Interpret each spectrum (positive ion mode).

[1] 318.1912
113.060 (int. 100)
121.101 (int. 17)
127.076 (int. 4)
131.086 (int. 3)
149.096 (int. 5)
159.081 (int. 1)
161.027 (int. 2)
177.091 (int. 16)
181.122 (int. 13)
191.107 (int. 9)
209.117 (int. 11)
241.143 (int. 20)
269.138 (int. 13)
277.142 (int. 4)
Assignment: Likely formula C15H24O6 ([M+NH4]+, ion C15H28NO6+). Estimated probability 0.92. RT = 561 s.
Ranked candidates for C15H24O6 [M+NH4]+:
2-[2-(2-prop-2-enoyloxypropoxy)propoxy]propyl prop-2-enoate, C=CC(=O)OCC(C)OCC(C)OCC(C)OC(=O)C=C (0.07)
C=C(C)C(=O)OCCOCCCOCCOC(=O)C(=C)C (0.04)
not listed (0.89)
Peak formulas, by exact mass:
269.138: C14H21O5+
241.143: C13H21O4+
209.117: C12H17O3+
191.107: C12H15O2+
181.122: C11H17O2+
149.096: C10H13O+
127.076: C7H11O2+
121.101: C9H13+
113.060: C6H9O2+

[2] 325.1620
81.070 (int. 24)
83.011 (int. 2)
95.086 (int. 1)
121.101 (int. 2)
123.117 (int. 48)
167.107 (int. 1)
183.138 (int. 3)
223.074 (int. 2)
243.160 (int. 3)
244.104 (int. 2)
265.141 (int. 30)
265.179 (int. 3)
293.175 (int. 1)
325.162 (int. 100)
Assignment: Likely formula C15H26O6 ([M+Na]+, ion C15H26NaO6+). Likely class: Carboxylic acids and derivatives. Estimated probability 0.96. RT = 570 s.
Ranked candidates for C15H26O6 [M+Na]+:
(3,6-diacetyloxy-2,4-dimethylheptyl) acetate, CC(=O)OCC(C)C(OC(C)=O)C(C)CC(C)OC(C)=O (0.05)
[(3R,4S,6R)-4,6-diacetyloxy-7-methyloctan-3-yl] acetate, CCC(OC(C)=O)C(CC(OC(C)=O)C(C)C)OC(C)=O (0.04)
CCCCCC(OC(C)=O)C(CCOC(C)=O)OC(C)=O (in silico) (0.03)
not listed (0.88)
Peak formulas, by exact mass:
325.162: C15H26NaO6+ (precursor)
265.141: C13H22NaO4+
243.160: C13H23O4+
183.138: C11H19O2+
123.117: C9H15+
83.011: C2H4NaO2+
81.070: C6H9+

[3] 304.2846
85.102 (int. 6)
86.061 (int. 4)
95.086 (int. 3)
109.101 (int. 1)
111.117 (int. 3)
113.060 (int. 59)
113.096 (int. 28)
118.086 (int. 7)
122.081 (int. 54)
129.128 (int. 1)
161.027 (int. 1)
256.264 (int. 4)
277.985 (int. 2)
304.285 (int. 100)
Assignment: Tentative composition C17H38NO3+. Estimated probability 0.55. RT = 561 s.
Peak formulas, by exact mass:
304.285: C17H38NO3+ (precursor)
256.264: C16H34NO+
122.081: C4H12NO3+
118.086: C5H12NO2+
113.096: C7H13O+
113.060: C6H9O2+
111.117: C8H15+
95.086: C7H11+
86.061: C4H8NO+
85.102: C6H13+

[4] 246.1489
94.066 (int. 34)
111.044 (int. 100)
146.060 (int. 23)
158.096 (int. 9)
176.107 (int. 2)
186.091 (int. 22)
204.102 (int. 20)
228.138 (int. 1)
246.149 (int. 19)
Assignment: Composition C15H20NO2+; not identified further. Estimated probability 1.00. RT = 578 s.
Peak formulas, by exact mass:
246.149: C15H20NO2+ (precursor)
204.102: C12H14NO2+
186.091: C12H12NO+
158.096: C11H12N+
146.060: C9H8NO+
111.044: C6H7O2+
94.066: C6H8N+

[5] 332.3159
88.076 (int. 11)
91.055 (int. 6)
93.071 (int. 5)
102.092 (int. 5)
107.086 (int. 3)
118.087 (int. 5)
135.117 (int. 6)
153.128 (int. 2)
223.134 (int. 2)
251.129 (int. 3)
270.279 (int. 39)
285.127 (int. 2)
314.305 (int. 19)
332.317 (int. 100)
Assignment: Composition C19H42NO3+; not identified further. Estimated probability 0.98. RT = 572 s.
Peak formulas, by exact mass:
332.317: C19H42NO3+ (precursor)
314.305: C19H40NO2+
270.279: C17H36NO+
153.128: C10H17O+
135.117: C10H15+
118.087: C5H12NO2+
107.086: C8H11+
102.092: C5H12NO+
93.071: C7H9+
91.055: C7H7+
88.076: C4H10NO+

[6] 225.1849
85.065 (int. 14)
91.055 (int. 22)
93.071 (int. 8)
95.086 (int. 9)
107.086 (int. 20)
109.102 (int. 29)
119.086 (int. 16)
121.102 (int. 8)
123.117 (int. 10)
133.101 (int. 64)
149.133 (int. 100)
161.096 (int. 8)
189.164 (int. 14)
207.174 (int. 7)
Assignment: Likely formula C14H24O2 ([M+H]+, ion C14H25O2+). Estimated probability 0.73. RT = 573 s.
Peak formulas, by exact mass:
207.174: C14H23O+
189.164: C14H21+
149.133: C11H17+
123.117: C9H15+
121.102: C9H13+
119.086: C9H11+
109.102: C8H13+
107.086: C8H11+
95.086: C7H11+
93.071: C7H9+
91.055: C7H7+
85.065: C5H9O+

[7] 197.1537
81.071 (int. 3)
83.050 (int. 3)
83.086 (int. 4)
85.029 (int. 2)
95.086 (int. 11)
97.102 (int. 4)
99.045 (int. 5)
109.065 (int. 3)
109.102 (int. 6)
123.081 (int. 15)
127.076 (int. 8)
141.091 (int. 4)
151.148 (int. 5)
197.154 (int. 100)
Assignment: Likely formula C12H20O2 ([M+H]+, ion C12H21O2+). Estimated probability 0.99. RT = 575 s.
Ranked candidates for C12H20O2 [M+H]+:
3,4,5-Trimethyl-5-pentyl-5H-furan-2-one, CCCCCC1(C)OC(=O)C(C)=C1C (0.09)
2-hexyl-2,5-dimethylfuran-3-one, CCCCCCC1(C)OC(C)=CC1=O (0.04)
4-hexyl-5,5-dimethylfuran-2-one, CCCCCCC1=CC(=O)OC1(C)C (0.03)
not listed (0.84)
Peak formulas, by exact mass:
197.154: C12H21O2+ (precursor)
151.148: C11H19+
141.091: C8H13O2+
127.076: C7H11O2+
123.081: C8H11O+
109.102: C8H13+
109.065: C7H9O+
99.045: C5H7O2+
97.102: C7H13+
95.086: C7H11+
85.029: C4H5O2+
83.086: C6H11+
83.050: C5H7O+
81.071: C6H9+

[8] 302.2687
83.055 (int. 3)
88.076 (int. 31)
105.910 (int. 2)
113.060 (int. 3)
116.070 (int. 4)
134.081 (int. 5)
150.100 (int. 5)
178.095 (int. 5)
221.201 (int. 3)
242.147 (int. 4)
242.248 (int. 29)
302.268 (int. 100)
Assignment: Composition C17H36NO3+; not identified further. Estimated probability 1.00. RT = 566 s.
Peak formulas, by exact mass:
302.268: C17H36NO3+ (precursor)
242.248: C15H32NO+
134.081: C5H12NO3+
116.070: C5H10NO2+
113.060: C6H9O2+
88.076: C4H10NO+

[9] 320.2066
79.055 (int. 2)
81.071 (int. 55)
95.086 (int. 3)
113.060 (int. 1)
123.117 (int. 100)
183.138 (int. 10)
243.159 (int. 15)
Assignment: Composition C15H30NO6+; not identified further. Estimated probability 1.00. RT = 567 s.
Peak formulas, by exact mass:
243.159: C13H23O4+
183.138: C11H19O2+
123.117: C9H15+
81.071: C6H9+

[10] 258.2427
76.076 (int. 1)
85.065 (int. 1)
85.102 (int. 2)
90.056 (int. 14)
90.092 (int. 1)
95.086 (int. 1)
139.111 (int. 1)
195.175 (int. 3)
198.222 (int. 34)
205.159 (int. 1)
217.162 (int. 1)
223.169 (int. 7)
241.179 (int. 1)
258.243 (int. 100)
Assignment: Likely formula C15H31NO2 ([M+H]+, ion C15H32NO2+). Likely class: Carboxylic acids and derivatives. Estimated probability 0.96. RT = 563 s.
Ranked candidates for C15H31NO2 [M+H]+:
3-(dodecylamino)propanoic acid, CCCCCCCCCCCCNCCC(=O)O (0.23)
not listed (0.77)
Peak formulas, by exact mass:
258.243: C15H32NO2+ (precursor)
198.222: C13H28N+
195.175: C13H23O+
90.056: C3H8NO2+
85.102: C6H13+
76.076: C3H10NO+

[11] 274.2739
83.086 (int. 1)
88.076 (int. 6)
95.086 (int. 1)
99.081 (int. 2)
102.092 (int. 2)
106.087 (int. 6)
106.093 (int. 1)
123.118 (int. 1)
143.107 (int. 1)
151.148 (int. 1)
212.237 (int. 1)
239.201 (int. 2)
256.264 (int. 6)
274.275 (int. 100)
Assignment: Composition C16H36NO2+; not identified further. Likely class: Fatty Acyls. Estimated probability 1.00. RT = 569 s.
Peak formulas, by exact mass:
274.275: C16H36NO2+ (precursor)
256.264: C16H34NO+
212.237: C14H30N+
143.107: C8H15O2+
123.118: C9H15+
99.081: C6H11O+
95.086: C7H11+
83.086: C6H11+

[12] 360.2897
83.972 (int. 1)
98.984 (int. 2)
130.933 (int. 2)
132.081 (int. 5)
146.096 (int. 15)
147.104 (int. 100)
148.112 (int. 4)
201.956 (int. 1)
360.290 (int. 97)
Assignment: Composition C23H38NO2+; not identified further. Estimated probability 0.96. RT = 572 s.
Ranked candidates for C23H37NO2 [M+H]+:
ethyl 11-(3,3-dimethyl-2H-indol-1-yl)undecanoate, CCOC(=O)CCCCCCCCCCN1CC(C)(C)c2ccccc21 (0.16)
not listed (0.84)
Peak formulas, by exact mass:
360.290: C23H38NO2+ (precursor)
147.104: C10H13N+•
146.096: C10H12N+
132.081: C9H10N+

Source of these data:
Source given for the study: environmental samples
Acquired on: Q Exactive
Material: seawater dissolved organic matter
Setting: surface seawater, pier
Method: acidic mobile phase
Study: 2D-DOM I
Tags: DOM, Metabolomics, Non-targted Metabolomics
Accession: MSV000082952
